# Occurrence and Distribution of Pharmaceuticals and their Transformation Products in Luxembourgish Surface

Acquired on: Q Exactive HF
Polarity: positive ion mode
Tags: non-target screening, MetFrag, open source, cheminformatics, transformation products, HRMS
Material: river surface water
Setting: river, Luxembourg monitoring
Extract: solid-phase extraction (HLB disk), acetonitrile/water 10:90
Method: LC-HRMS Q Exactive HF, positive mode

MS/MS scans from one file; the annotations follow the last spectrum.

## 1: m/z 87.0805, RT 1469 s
53.039,29  55.055,999 [C4H7+ (CH4O lost)]  59.049,41 [C3H7O+ (C2H4 lost)]  69.070,34  82.930,16  87.081,400 [C5H11O+ precursor]
## 2: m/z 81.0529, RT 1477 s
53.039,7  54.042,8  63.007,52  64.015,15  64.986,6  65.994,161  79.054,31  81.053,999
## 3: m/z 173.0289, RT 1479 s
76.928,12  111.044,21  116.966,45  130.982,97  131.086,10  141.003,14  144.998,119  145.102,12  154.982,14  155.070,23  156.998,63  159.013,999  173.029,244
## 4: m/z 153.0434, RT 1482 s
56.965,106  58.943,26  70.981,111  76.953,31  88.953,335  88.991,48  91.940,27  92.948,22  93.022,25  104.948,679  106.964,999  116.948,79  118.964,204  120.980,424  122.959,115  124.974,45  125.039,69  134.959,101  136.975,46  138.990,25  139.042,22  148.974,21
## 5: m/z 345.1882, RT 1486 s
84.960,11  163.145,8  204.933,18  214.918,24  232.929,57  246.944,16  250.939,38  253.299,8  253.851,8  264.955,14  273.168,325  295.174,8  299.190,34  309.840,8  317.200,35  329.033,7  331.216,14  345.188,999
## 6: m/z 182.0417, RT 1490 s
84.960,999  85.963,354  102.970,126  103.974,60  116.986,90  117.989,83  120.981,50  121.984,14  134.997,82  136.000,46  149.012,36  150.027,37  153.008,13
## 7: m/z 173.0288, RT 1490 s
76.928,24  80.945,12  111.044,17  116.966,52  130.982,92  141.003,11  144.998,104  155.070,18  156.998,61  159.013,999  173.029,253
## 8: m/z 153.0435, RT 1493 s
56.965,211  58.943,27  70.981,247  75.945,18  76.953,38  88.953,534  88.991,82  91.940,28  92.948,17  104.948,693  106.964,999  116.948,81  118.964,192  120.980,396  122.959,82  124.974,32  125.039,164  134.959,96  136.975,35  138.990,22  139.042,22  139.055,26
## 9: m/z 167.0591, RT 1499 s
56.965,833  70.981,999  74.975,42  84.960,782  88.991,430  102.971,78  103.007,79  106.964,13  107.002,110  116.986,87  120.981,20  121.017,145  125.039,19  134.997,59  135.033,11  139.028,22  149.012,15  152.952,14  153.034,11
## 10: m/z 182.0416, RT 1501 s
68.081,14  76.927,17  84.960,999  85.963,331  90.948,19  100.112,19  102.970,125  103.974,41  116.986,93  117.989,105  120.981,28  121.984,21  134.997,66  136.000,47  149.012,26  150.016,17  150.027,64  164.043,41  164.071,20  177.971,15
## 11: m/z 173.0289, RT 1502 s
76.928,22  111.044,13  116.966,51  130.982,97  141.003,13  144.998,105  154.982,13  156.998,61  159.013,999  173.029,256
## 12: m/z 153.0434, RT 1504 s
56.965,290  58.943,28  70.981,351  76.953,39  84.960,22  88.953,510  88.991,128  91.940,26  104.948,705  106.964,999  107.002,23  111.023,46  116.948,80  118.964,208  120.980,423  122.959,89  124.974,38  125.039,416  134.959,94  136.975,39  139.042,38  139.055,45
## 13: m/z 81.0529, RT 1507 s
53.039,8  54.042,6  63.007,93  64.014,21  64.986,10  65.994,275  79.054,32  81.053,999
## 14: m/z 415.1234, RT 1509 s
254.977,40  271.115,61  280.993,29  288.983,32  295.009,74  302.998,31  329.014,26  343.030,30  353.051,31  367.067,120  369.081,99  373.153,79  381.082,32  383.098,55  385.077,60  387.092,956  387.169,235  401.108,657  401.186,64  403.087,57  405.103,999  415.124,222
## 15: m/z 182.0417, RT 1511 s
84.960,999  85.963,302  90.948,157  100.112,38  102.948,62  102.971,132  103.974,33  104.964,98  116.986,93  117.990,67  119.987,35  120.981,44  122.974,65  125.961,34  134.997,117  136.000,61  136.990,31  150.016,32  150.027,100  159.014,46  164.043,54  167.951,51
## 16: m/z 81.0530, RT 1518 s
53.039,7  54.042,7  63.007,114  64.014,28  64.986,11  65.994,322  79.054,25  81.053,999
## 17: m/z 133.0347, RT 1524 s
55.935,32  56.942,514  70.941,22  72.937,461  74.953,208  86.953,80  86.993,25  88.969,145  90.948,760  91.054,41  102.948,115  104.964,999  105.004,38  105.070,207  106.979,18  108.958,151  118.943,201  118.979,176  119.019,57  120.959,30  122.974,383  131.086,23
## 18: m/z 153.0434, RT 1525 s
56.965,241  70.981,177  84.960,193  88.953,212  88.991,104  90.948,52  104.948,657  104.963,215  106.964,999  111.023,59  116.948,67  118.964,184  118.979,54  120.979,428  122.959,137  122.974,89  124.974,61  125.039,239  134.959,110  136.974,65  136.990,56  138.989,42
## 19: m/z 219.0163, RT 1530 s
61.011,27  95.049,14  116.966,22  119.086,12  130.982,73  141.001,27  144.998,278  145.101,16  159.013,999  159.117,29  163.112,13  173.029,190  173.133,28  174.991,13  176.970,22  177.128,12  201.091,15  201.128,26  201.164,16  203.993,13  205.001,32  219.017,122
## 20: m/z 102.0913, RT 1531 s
56.050,10 [C3H6N+ (C2H6O lost)]  57.070,30 [C4H9+ (CH3NO lost)]  58.065,188 [C3H8N+ (C2H4O lost)]  60.045,6  72.081,15 [C4H10N+ (CH2O lost)]  74.024,12  74.060,70 [C3H8NO+ (C2H4 lost)]  74.097,84 [C4H12N+ (CO lost)]  84.045,7  84.081,13 [C5H10N+ (H2O lost)]  102.092,999 [C5H12NO+ precursor]
## 21: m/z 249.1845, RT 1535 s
59.049,88 [C3H7O+]  85.065,78 [C5H9O+]  107.086,77 [C8H11+]  121.101,87 [C9H13+]  133.101,131 [C10H13+]  147.117,117 [C11H15+]  151.112,82 [C10H15O+ (C6H10O lost)]  161.096,233 [C11H13O+ (C5H12O lost)]  165.128,108 [C11H17O+ (C5H8O lost)]  173.133,102 [C13H17+ (C3H8O2 lost)]  175.112,82 [C12H15O+ (C4H10O lost)]  187.148,83 [C14H19+ (C2H6O2 lost)]  189.128,142 [C13H17O+ (C3H8O lost)]  189.164,243 [C14H21+ (C2H4O2 lost)]  191.143,133 [C13H19O+ (C3H6O lost)]  193.123,70 [C12H17O2+ (C4H8 lost)]  205.001,118  207.175,84 [C14H23O+ (C2H2O lost)]  213.164,77 [C16H21+ (2 H2O lost)]  231.139,70  231.175,917 [C16H23O+ (H2O lost)]  249.185,999 [C16H25O2+ precursor]
## 22: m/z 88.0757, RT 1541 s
56.050,20 [C3H6N+ (CH4O lost)]  58.065,36 [C3H8N+ (CH2O lost)]  60.045,6  60.081,89 [C3H10N+ (CO lost)]  68.050,6  70.065,248 [C4H8N+ (H2O lost)]  71.049,10  72.998,32  88.076,999 [C4H10NO+ precursor]
## 23: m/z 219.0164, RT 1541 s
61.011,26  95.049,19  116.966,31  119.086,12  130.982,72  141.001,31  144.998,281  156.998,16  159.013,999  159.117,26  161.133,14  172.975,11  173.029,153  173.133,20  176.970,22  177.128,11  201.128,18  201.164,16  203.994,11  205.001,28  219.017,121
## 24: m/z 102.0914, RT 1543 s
56.050,12 [C3H6N+ (C2H6O lost)]  57.070,39 [C4H9+ (CH3NO lost)]  58.065,202 [C3H8N+ (C2H4O lost)]  60.045,5  72.081,15 [C4H10N+ (CH2O lost)]  74.024,11  74.060,54 [C3H8NO+ (C2H4 lost)]  74.097,91 [C4H12N+ (CO lost)]  84.045,8  84.081,16 [C5H10N+ (H2O lost)]  85.029,7  102.092,999 [C5H12NO+ precursor]
## 25: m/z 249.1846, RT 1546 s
59.049,80 [C3H7O+]  99.080,65 [C6H11O+]  119.086,69 [C9H11+]  121.101,70 [C9H13+]  133.101,127 [C10H13+]  147.117,119 [C11H15+]  161.096,250 [C11H13O+ (C5H12O lost)]  165.128,132 [C11H17O+ (C5H8O lost)]  173.133,102 [C13H17+ (C3H8O2 lost)]  175.112,80 [C12H15O+ (C4H10O lost)]  175.148,61 [C13H19+ (C3H6O2 lost)]  187.148,80 [C14H19+ (C2H6O2 lost)]  189.128,148 [C13H17O+ (C3H8O lost)]  189.164,238 [C14H21+ (C2H4O2 lost)]  191.143,178 [C13H19O+ (C3H6O lost)]  205.001,69  205.159,68 [C14H21O+ (C2H4O lost)]  207.175,92 [C14H23O+ (C2H2O lost)]  213.164,65 [C16H21+ (2 H2O lost)]  231.138,69  231.175,949 [C16H23O+ (H2O lost)]  249.185,999 [C16H25O2+ precursor]

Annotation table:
1 (87.0805): Likely formula C5H10O ([M+H]+, ion C5H11O+). Likely class: Organooxygen compounds.
Possible structures for C5H10O [M+H]+ (probability): Pentanal, CCCCC=O: 6%; 2-Pentanone, CCCC(C)=O: 5%; Isovaleraldehyde, CC(C)CC=O: 5%; other: 84%
2 (81.0529): No confident match or formula.
3 (173.0289): No annotation.
4 (153.0434): Unassigned.
5 (345.1882): Unassigned.
6 (182.0417): No confident match or formula.
7 (173.0288): No annotation.
8 (153.0435): Unassigned.
9 (167.0591): Unassigned.
10 (182.0416): Unknown.
11 (173.0289): No confident match or formula.
12 (153.0434): No annotation.
13 (81.0529): Not annotated.
14 (415.1234): Not annotated.
15 (182.0417): Unassigned.
16 (81.0530): Not annotated.
17 (133.0347): Unknown.
18 (153.0434): No confident match or formula.
19 (219.0163): No annotation.
20 (102.0913): Composition C5H12NO+; not identified further.
21 (249.1845): Likely formula C16H24O2 ([M+H]+, ion C16H25O2+).
22 (88.0757): Likely formula C4H9NO ([M+H]+, ion C4H10NO+).
Possible structures for C4H9NO [M+H]+ (probability): 2-methylazetidin-2-ol, CC1(O)CCN1: 4%; 3-aminobut-3-en-2-ol, C=C(N)C(C)O: 4%; 1-imino-2-methylpropan-2-ol, CC(C)(O)C=N: 3%; other: 89%
23 (219.0164): Unknown.
24 (102.0914): Composition C5H12NO+; not identified further.
25 (249.1846): Likely formula C16H24O2 ([M+H]+, ion C16H25O2+).
